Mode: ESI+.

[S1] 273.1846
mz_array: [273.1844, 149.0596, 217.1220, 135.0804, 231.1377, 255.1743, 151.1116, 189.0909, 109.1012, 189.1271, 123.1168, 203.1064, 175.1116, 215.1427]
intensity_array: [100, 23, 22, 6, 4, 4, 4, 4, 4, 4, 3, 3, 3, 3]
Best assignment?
The ion is C18H25O2+. RT 823 s.
Peaks: 109.1012 C8H13+; 123.1168 C9H15+; 135.0804 C9H11O+; 149.0596 C9H9O2+; 151.1116 C10H15O+; 175.1116 C12H15O+ (C6H10O lost); 189.0909 C12H13O2+ (C6H12 lost); 189.1271 C13H17O+ (C5H8O lost); 203.1064 C13H15O2+ (C5H10 lost); 215.1427 C15H19O+ (C3H6O lost); 217.1220 C14H17O2+ (C4H8 lost); 231.1377 C15H19O2+ (C3H6 lost); 255.1743 C18H23O+ (H2O lost); 273.1844 C18H25O2+ (precursor)

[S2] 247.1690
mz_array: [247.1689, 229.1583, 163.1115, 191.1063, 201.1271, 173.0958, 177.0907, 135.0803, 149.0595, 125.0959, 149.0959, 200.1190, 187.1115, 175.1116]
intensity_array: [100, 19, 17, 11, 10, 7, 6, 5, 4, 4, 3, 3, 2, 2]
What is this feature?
Ion C16H23O2+, likely [M+H]+ of C16H22O2; structure open. RT 825 s.
Peaks: 125.0959 C8H13O+; 135.0803 C9H11O+; 149.0595 C9H9O2+ (C7H14 lost); 149.0959 C10H13O+ (C6H10O lost); 163.1115 C11H15O+ (C5H8O lost); 173.0958 C12H13O+ (C4H10O lost); 175.1116 C12H15O+ (C4H8O lost); 177.0907 C11H13O2+ (C5H10 lost); 187.1115 C13H15O+ (C3H8O lost); 191.1063 C12H15O2+ (C4H8 lost); 200.1190 C14H16O+•; 201.1271 C14H17O+ (C2H6O lost); 229.1583 C16H21O+ (H2O lost); 247.1689 C16H23O2+ (precursor)

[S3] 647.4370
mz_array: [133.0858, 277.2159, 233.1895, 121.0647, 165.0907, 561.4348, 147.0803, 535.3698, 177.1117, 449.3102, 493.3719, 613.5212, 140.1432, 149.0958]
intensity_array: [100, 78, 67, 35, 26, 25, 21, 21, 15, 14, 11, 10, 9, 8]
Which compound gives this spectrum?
Ion C34H63O11+, likely [M+H]+ of C34H62O11; structure open. RT 837 s.
Peaks: 121.0647 C8H9O+; 133.0858 C6H13O3+; 147.0803 C10H11O+; 149.0958 C10H13O+; 165.0907 C10H13O2+; 177.1117 C8H17O4+; 233.1895 C16H25O+; 277.2159 C18H29O2+; 449.3102 C23H45O8+; 493.3719 C26H53O8+; 561.4348 C31H61O8+ (C3H2O3 lost)
Chance of each structure for C34H62O11 [M+H]+: Oxtoxynol-10, CC(C)(C)CC(C)(C)c1ccc(OCCOCCOCCOCCOCCOCCOCCOCCOCCOCCO)cc1 0.45; CCCCCCCCc1ccc(OCCOCCOCCOCCOCCOCCOCCOCCOCCOCCO)cc1 0.10; CC(C)(C)CC(C)(C)c1ccccc1OCCOCCOCCOCCOCCOCCOCCOCCOCCOCCO 0.04; something else 0.41

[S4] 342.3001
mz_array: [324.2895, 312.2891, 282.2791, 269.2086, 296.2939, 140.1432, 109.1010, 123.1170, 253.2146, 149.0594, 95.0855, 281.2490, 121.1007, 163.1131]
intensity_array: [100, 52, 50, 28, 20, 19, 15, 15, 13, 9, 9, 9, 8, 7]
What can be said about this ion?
Ion C20H40NO3+, likely [M+H]+ of C20H39NO3; structure open. RT 839 s.
Peaks: 95.0855 C7H11+; 109.1010 C8H13+; 121.1007 C9H13+; 123.1170 C9H15+; 140.1432 C9H18N+; 253.2146 C16H29O2+ (C4H11NO lost); 281.2490 C18H33O2+ (C2H7NO lost); 282.2791 C18H36NO+ (C2H4O2 lost); 296.2939 C19H38NO+ (CH2O2 lost); 312.2891 C19H38NO2+ (CH2O lost); 324.2895 C20H38NO2+ (H2O lost)
Chance of each structure for C20H39NO3 [M+H]+: CCCCCCCCC=CCCCCCCCNC(CO)C(=O)O (in silico) 0.06; something else 0.94

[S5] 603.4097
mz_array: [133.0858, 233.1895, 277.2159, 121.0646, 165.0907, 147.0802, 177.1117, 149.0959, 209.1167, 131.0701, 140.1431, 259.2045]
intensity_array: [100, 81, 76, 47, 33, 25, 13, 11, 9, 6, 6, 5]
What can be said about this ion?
Level 3: related to the [M+H]+ ion of Nonoxynol-9, CCCCCCCCCc1ccc(OCCOCCOCCOCCOCCOCCOCCOCCOCCO)cc1, with -CH2 (-14.0157 Da). Likely C32H58O10, observed as [M+H]+. Probably one CH2 fewer (demethylated form or lower homolog); the site is not known. The scaffold is a hypothesis. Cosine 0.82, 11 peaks. RT 847 s.
Peaks: 121.0646 C8H9O+; 133.0858 C6H13O3+; 147.0802 C10H11O+; 165.0907 C10H13O2+; 177.1117 C8H17O4+; 209.1167 C12H17O3+; 233.1895 C16H25O+; 277.2159 C18H29O2+

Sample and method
Source: Homo sapiens
Mass spectrometer: LTQ Orbitrap Velos
Treatment: icMERS-CoV infection
Material: primary human airway epithelial cells
Time: 36 h
Method: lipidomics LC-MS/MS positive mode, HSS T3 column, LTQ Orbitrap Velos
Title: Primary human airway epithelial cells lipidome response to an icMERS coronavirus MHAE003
